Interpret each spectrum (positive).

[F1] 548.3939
143.0850:4[C11H11+] 144.1017:7[C7H14NO2+] 145.1051:3 197.1299:5 218.0657:5[C8H12NO6+] 236.1492:16[C10H22NO5+] 369.2505:3[C20H35NO5+•] 387.2873:5[C25H39O3+] 450.2925:3 548.3938:100[precursor]
Lipid: LDGTS 22:5 (C32H53NO6, [M+H]+). Retention 6.0 min.

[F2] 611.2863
421.2361:5 451.2129:4 465.2280:9[C29H29N4O2+] 466.2313:5[C26H32N3O5+] 467.2380:2 479.2450:3[C30H31N4O2+] 494.2657:6 495.2716:3 523.2321:3[C31H31N4O4+ (loss of C4H8O2)] 538.2559:19[C34H36NO5+ (loss of CH3N3O)] 539.2592:8 540.2580:4 551.2631:3[C33H35N4O4+ (loss of C2H4O2)] 565.2796:3[C34H37N4O4+ (loss of CH2O2)] 566.2833:3 567.2951:17[C34H39N4O4+ (loss of CO2)] 568.2983:7 611.2861:100[precursor]
Ion C35H39N4O6+, likely [M+H]+ of C35H38N4O6; structure open. Retention 5.5 min.

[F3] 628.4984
133.0858:22[C6H13O3+] 177.1139:19[C11H15NO+•] 221.1446:5 283.1737:6[C12H27O7+] 397.2408:5 415.2541:84[C18H39O10+] 416.2560:16 611.4726:10[C32H67O10+ (loss of NH3)] 612.4753:8 628.4994:100[precursor]
Composition C32H70NO10+; not identified further. Retention 7.6 min.

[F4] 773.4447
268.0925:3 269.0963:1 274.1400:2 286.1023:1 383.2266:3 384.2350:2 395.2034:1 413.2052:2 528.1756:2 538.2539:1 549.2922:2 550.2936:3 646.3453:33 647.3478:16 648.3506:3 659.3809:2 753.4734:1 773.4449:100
Ion C42H62N4NaO8+, likely [M+Na]+ of C42H62N4O8; structure open. Retention 6.9 min.
Chance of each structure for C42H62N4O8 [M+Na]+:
- 0.22 C#CCCCC1OC(=O)C(C(C)CC)N(C)C(=O)C2CCCN2C(=O)C(Cc2ccccc2)OC(=O)C(C(C)CC)N(C)C(=O)C(C(C)C)NC(=O)C1C (in silico)
- 0.78 something else

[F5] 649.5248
95.0858:7[C7H11+] 109.1013:12[C8H13+] 111.1179:7[C8H15+] 121.1014:4[C9H13+] 123.1167:14[C9H15+] 135.1161:5[C10H15+] 137.1311:5 415.4284:17 416.4306:6 433.4391:45 434.4426:11 451.4508:29[C30H59O2+] 452.4516:8 469.4613:21[C30H61O3+] 470.4663:6 487.4720:100[C30H63O4+] 488.4746:34 489.4782:6
Ion C36H73O9+, likely [M+H]+ of C36H72O9; structure open. Likely class: Fatty Acyls. Retention 7.7 min.
Chance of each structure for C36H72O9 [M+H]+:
- 0.44 1-(O-glucopyranosyl)-(1,3R,27S,29R)-triacontanetetrol, CC(O)CC(O)CCCCCCCCCCCCCCCCCCCCCCCC(O)CCOC1OC(CO)C(O)C(O)C1O
- 0.56 something else

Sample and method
Organism: Cyanobacteria
Acquired on: maXis
Study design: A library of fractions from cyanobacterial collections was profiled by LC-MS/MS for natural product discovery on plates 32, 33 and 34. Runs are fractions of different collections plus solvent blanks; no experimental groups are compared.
Dataset: Cyanobacteria Plate 32 33 34
